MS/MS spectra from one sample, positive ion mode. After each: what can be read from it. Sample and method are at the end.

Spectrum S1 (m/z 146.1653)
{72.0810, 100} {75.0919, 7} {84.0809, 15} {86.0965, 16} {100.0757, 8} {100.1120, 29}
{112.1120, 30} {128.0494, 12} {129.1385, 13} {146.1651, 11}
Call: [M+H]+ of C7H19N3: spermidine, NCCCCNCCCN. Likely class: Organonitrogen compounds. Estimated probability 0.96. RT 42 s.
Annotated peaks: 72.0810: C4H10N+ (piece *CCCCN) | 75.0919: C3H11N2+ (C4H9N lost) | 86.0965: C5H12N+ (C2H8N2 lost) | 100.1120: C6H14N+ (CH6N2 lost) | 129.1385: C7H17N2+ (NH3 lost) | 146.1651: precursor
Structure candidates for C7H19N3 [M+H]+, most likely first: spermidine, NCCCCNCCCN (0.96) | none of these (0.04)

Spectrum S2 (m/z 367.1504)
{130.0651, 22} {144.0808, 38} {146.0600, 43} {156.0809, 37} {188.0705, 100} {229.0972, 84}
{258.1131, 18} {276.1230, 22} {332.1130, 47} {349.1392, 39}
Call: C17H22N2O7, [M+H]+: 1-beta-D-Glucopyranosyl-L-tryptophan or an isomer (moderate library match). c1ccc2c(c1)c(CC(N)C(=O)O)cn2C1OC(CO)C(O)C(O)C1O. Compound class: Nucleoside and nucleotide analogues. RT 43 s.
Annotated peaks: 130.0651: C9H8N+ | 144.0808: C10H10N+ | 146.0600: C9H8NO+ | 156.0809: C11H10N+ | 188.0705: C11H10NO2+ | 229.0972: C13H13N2O2+ | 258.1131: C15H16NO3+ | 276.1230: C15H18NO4+ (C2H5NO3 lost) | 332.1130: C17H18NO6+ (H2O + NH3 lost)

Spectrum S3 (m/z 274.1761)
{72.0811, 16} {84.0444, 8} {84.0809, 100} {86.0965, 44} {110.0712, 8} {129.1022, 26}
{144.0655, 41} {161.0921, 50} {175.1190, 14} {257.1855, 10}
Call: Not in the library, but it fragments like Lysyl-Isoleucine (CCC(C)C(NC(=O)C(N)CCCCN)C(=O)O) offset by +13.9793 = +O -H2. 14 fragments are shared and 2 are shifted. That gives C12H23N3O4 ([M+H]+). Treat the relationship as a lead only. RT 43 s.
Annotated peaks: 72.0811: C4H10N+ | 84.0444: C4H6NO+ | 84.0809: C5H10N+ | 86.0965: C5H12N+ | 129.1022: C6H13N2O+ | 144.0655: C6H10NO3+ | 161.0921: C6H13N2O3+

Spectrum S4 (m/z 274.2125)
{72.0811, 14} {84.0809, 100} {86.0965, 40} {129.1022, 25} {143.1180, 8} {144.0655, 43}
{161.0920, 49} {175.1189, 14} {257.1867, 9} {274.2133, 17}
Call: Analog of Lysyl-Isoleucine (CCC(C)C(NC(=O)C(N)CCCCN)C(=O)O); mass difference +14.0157, +CH2. (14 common, 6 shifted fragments) Ion C13H28N3O3+, neutral C13H27N3O3. Likely change: one more CH2 (methylated form or homolog). The link is tentative. RT 44 s.
Annotated peaks: 72.0811: C4H10N+ | 84.0809: C5H10N+ | 86.0965: C5H12N+ | 129.1022: C6H13N2O+ | 143.1180: C7H15N2O+ | 144.0655: C6H10NO3+ | 161.0920: C6H13N2O3+ | 257.1867: C13H25N2O3+ (NH3 lost) | 274.2133: precursor

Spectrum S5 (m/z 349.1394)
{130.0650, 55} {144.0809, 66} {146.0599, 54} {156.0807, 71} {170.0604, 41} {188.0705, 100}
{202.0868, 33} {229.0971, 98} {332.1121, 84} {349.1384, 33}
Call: Composition C17H21N2O6+; not identified further. Estimated probability 1.00. RT 45 s.
Annotated peaks: 130.0650: C9H8N+ | 144.0809: C10H10N+ | 146.0599: C9H8NO+ | 156.0807: C11H10N+ | 170.0604: C11H8NO+ | 188.0705: C11H10NO2+ | 202.0868: C12H12NO2+ | 229.0971: C13H13N2O2+ | 332.1121: C17H18NO6+ (NH3 lost) | 349.1384: precursor

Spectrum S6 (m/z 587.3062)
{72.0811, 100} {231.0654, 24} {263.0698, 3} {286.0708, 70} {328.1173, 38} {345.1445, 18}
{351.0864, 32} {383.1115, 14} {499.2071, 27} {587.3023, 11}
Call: No annotation. RT 51 s.

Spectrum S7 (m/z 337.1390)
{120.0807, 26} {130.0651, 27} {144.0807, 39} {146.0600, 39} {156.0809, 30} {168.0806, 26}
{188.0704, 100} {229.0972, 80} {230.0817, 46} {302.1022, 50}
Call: Ion C16H21N2O6+, likely [M+H]+ of C16H20N2O6; structure open. Estimated probability 0.98. RT 58 s.
Annotated peaks: 120.0807: C8H10N+ | 130.0651: C9H8N+ | 144.0807: C10H10N+ | 146.0600: C9H8NO+ | 156.0809: C11H10N+ | 168.0806: C12H10N+ | 188.0704: C11H10NO2+ | 229.0972: C13H13N2O2+ | 230.0817: C13H12NO3+ | 302.1022: C16H16NO5+ (H2O + NH3 lost)
Structure candidates for C16H20N2O6 [M+H]+, most likely first: NC(Cc1cn(C2OC(CO)C(O)C2O)c2ccccc12)C(=O)O (in silico) (0.05) | NC(Cc1c(C2OCC(O)C(O)C2O)[nH]c2ccccc12)C(=O)O (0.04) | NC(Cc1c(C2OC(CO)C(O)C2O)[nH]c2ccccc12)C(=O)O (in silico) (0.03) | NC(Cc1cn(C2OCC(O)C(O)C2O)c2ccccc12)C(=O)O (0.03) | none of these (0.85)

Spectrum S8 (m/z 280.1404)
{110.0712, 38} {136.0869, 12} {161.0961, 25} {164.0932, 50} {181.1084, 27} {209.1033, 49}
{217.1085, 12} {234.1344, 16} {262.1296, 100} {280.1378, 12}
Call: Ion C12H18N5O3+; neutral C12H17N5O3, RDBE 7; structure open. RT 59 s.
Annotated peaks: 110.0712: C5H8N3+ | 136.0869: C7H10N3+ | 164.0932: C7H10N5+ | 181.1084: C8H13N4O+ (C4H5NO2 lost) | 209.1033: C9H13N4O2+ (C3H5NO lost) | 217.1085: C11H13N4O+ (CH5NO2 lost) | 234.1344: C11H16N5O+ (CH2O2 lost) | 262.1296: C12H16N5O2+ (H2O lost) | 280.1378: precursor

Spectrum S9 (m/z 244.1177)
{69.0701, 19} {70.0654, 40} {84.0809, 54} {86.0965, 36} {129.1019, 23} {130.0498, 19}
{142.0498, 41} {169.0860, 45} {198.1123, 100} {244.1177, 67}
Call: Ion C11H18NO5+, likely [M+H]+ of C11H17NO5; structure open. Likely class: Carboxylic acids and derivatives. Estimated probability 0.72. RT 59 s.
Annotated peaks: 69.0701: C5H9+ | 70.0654: C4H8N+ | 84.0809: C5H10N+ | 86.0965: C5H12N+ | 130.0498: C5H8NO3+ | 142.0498: C6H8NO3+ | 169.0860: C9H13O3+ (C2H5NO2 lost) | 198.1123: C10H16NO3+ (CH2O2 lost) | 244.1177: precursor

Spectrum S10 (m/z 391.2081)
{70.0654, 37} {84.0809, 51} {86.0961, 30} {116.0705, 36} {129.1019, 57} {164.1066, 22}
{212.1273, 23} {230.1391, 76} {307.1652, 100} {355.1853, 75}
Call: Ion C17H31N2O8+, likely [M+H]+ of C17H30N2O8; structure open. Likely class: Carboxylic acids and derivatives. Estimated probability 0.93. RT 61 s.
Annotated peaks: 70.0654: C4H8N+ | 84.0809: C5H10N+ | 86.0961: C5H12N+ | 116.0705: C5H10NO2+ | 129.1019: C6H13N2O+ | 164.1066: C10H14NO+ | 212.1273: C11H18NO3+ | 230.1391: C11H20NO4+ | 307.1652: C16H23N2O4+ (CH8O4 lost) | 355.1853: C17H27N2O6+ (2 H2O lost)
Structure candidates for C17H30N2O8 [M+H]+, most likely first: CC(C)CC(NCC(=O)C(O)C(O)C(O)CO)C(=O)N1CCCC1C(=O)O (in silico) (0.15) | none of these (0.85)

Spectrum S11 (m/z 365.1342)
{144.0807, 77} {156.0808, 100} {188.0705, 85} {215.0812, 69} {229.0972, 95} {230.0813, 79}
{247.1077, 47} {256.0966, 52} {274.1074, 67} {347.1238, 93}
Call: Ion C17H21N2O7+; neutral C17H20N2O7, RDBE 9; structure open. RT 64 s.
Annotated peaks: 144.0807: C10H10N+ | 156.0808: C11H10N+ | 188.0705: C11H10NO2+ | 215.0812: C12H11N2O2+ | 229.0972: C13H13N2O2+ | 230.0813: C13H12NO3+ | 247.1077: C13H15N2O3+ | 256.0966: C15H14NO3+ | 274.1074: C15H16NO4+ (C2H5NO3 lost) | 347.1238: C17H19N2O6+ (H2O lost)

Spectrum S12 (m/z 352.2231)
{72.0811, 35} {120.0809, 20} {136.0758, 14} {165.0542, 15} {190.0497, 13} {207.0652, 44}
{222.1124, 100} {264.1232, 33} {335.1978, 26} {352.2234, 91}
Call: Ion C18H30N3O4+, likely [M+H]+ of C18H29N3O4; structure open. Estimated probability 0.96. RT 65 s.
Annotated peaks: 72.0811: C4H10N+ | 120.0809: C8H10N+ | 136.0758: C8H10NO+ | 165.0542: C9H9O3+ | 190.0497: C10H8NO3+ | 207.0652: C11H11O4+ | 222.1124: C12H16NO3+ | 264.1232: C14H18NO4+ (C4H12N2 lost) | 352.2234: precursor
Structure candidates for C18H29N3O4 [M+H]+, most likely first: COc1cc(C=CC(=O)NCCCCNCCCN)cc(OC)c1O (0.08) | COc1cc(C=CC(=O)NCCCNCCCCN)cc(OC)c1O (in silico) (0.05) | CC(=O)NCCCCNCCCNC(=O)CCc1ccc(O)c(O)c1 (in silico) (0.04) | none of these (0.83)

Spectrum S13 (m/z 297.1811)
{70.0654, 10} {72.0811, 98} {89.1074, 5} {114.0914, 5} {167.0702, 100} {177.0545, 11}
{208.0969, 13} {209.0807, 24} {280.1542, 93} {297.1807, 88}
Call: Ion C15H25N2O4+, likely [M+H]+ of C15H24N2O4; structure open. Likely class: Phenols. Estimated probability 0.98. RT 66 s.
Annotated peaks: 70.0654: C4H8N+ | 72.0811: C4H10N+ | 89.1074: C4H13N2+ | 114.0914: C6H12NO+ | 167.0702: C9H11O3+ | 208.0969: C11H14NO3+ (C4H11NO lost) | 209.0807: C11H13O4+ (C4H12N2 lost) | 280.1542: C15H22NO4+ (NH3 lost) | 297.1807: precursor
Structure candidates for C15H24N2O4 [M+H]+, most likely first: COc1cc(CCC(=O)NCCCCN)cc(OC)c1O (in silico) (0.16) | none of these (0.84)

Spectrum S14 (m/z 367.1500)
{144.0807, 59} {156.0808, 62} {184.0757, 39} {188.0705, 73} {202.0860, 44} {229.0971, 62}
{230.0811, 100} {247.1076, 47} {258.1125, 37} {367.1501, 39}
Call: [M+H]+ of C17H22N2O7. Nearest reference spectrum 1-beta-D-Glucopyranosyl-L-tryptophan, NC(Cc1cn(C2OC(CO)C(O)C(O)C2O)c2ccccc12)C(=O)O; the fit is partial, so an isomer is as likely. Belongs to Nucleosides, nucleotides, and analogues / Nucleoside and nucleotide analogues. RT 66 s.
Annotated peaks: 144.0807: C10H10N+ | 156.0808: C11H10N+ | 184.0757: C12H10NO+ | 188.0705: C11H10NO2+ | 202.0860: C12H12NO2+ | 229.0971: C13H13N2O2+ | 230.0811: C13H12NO3+ | 258.1125: C15H16NO3+ | 367.1501: precursor

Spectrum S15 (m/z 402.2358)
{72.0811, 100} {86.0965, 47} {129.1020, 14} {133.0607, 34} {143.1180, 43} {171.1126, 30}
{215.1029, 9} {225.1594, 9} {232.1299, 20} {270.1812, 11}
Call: Ion C17H32N5O6+, likely [M+H]+ of C17H31N5O6; structure open. Likely class: Polypeptides. Estimated probability 0.98. RT 69 s.
Annotated peaks: 72.0811: C4H10N+ | 86.0965: C5H12N+ | 129.1020: C6H13N2O+ | 133.0607: C4H9N2O3+ | 143.1180: C7H15N2O+ | 171.1126: C8H15N2O2+ | 215.1029: C9H15N2O4+ | 225.1594: C12H21N2O2+ | 232.1299: C9H18N3O4+ | 270.1812: C13H24N3O3+
Structure candidates for C17H31N5O6 [M+H]+, most likely first: CCC(C)C(N)C(=O)NCC(=O)NC(C(=O)NC(CC(N)=O)C(=O)O)C(C)C (in silico) (0.10) | CC(C)CC(N)C(=O)NCC(=O)NC(C(=O)NC(CC(N)=O)C(=O)O)C(C)C (in silico) (0.06) | none of these (0.84)

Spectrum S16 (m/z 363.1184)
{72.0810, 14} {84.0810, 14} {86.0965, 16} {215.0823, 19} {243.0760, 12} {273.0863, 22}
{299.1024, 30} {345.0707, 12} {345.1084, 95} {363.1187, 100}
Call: Tentative composition C17H19N2O7+. Estimated probability 0.64. RT 69 s.
Annotated peaks: 72.0810: C4H10N+ | 84.0810: C5H10N+ | 86.0965: C5H12N+ | 215.0823: C12H11N2O2+ | 243.0760: C13H11N2O3+ | 273.0863: C14H13N2O4+ (C3H6O3 lost) | 299.1024: C16H15N2O4+ (CH2O2 + H2O lost) | 345.1084: C17H17N2O6+ (H2O lost) | 363.1187: precursor

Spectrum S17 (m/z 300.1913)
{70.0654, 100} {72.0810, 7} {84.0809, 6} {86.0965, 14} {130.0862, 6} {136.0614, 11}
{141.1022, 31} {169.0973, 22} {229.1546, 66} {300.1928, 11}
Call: Level 3: related to the [M+H]+ ion of diprotin A, CCC(C)C(N)C(=O)N1CCCC1C(=O)NC(C(=O)O)C(C)CC, with -C3H6 (-42.0470 Da). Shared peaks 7, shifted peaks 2. Ion C14H26N3O4+, neutral C14H25N3O4. The formula is firmer than the structure. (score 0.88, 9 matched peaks). RT 70 s.
Annotated peaks: 70.0654: C4H8N+ | 72.0810: C4H10N+ | 84.0809: C5H10N+ | 86.0965: C5H12N+ | 141.1022: C7H13N2O+ | 169.0973: C8H13N2O2+ | 229.1546: C11H21N2O3+ (C3H5NO lost) | 300.1928: precursor

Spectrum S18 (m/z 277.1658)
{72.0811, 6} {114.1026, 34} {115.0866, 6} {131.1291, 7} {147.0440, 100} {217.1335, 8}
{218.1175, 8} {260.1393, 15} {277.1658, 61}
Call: Formula C14H20N4O2, ion [M+H]+. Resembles Coumaroyl agmatine (NC(N)=NCCCCNC(=O)C=Cc1ccc(O)cc1) but not peak for peak; possibly an isomer. Belongs to Cinnamic acids and derivatives. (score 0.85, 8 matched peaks). RT 70 s.
Annotated peaks: 72.0811: C4H10N+ | 114.1026: C5H12N3+ | 115.0866: C5H11N2O+ | 131.1291: C5H15N4+ | 147.0440: C9H7O2+ | 217.1335: C13H17N2O+ (CH4N2O lost) | 218.1175: C13H16NO2+ (CH5N3 lost) | 260.1393: C14H18N3O2+ (NH3 lost) | 277.1658: precursor

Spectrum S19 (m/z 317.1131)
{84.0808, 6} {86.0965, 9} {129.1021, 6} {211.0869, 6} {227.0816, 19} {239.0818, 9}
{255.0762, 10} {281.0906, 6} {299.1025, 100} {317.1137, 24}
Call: Tentative composition C16H17N2O5+. Estimated probability 0.58. RT 74 s.
Annotated peaks: 84.0808: C5H10N+ | 211.0869: C13H11N2O+ | 227.0816: C13H11N2O2+ (C3H6O3 lost) | 239.0818: C14H11N2O2+ (C2H6O3 lost) | 255.0762: C14H11N2O3+ (C2H6O2 lost) | 299.1025: C16H15N2O4+ (H2O lost) | 317.1137: precursor

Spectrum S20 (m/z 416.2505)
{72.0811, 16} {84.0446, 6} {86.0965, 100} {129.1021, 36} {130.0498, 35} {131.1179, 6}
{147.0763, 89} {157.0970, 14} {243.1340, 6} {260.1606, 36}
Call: Ion C18H34N5O6+, likely [M+H]+ of C18H33N5O6; structure open. Likely class: Polypeptides. Estimated probability 0.98. RT 76 s.
Annotated peaks: 72.0811: C4H10N+ | 84.0446: C4H6NO+ | 86.0965: C5H12N+ | 129.1021: C6H13N2O+ | 130.0498: C5H8NO3+ | 131.1179: C6H15N2O+ | 147.0763: C5H11N2O3+ | 157.0970: C7H13N2O2+ | 243.1340: C11H19N2O4+ | 260.1606: C11H22N3O4+

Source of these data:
Source given for the study: environmental samples
MS platform: Q Exactive
Method: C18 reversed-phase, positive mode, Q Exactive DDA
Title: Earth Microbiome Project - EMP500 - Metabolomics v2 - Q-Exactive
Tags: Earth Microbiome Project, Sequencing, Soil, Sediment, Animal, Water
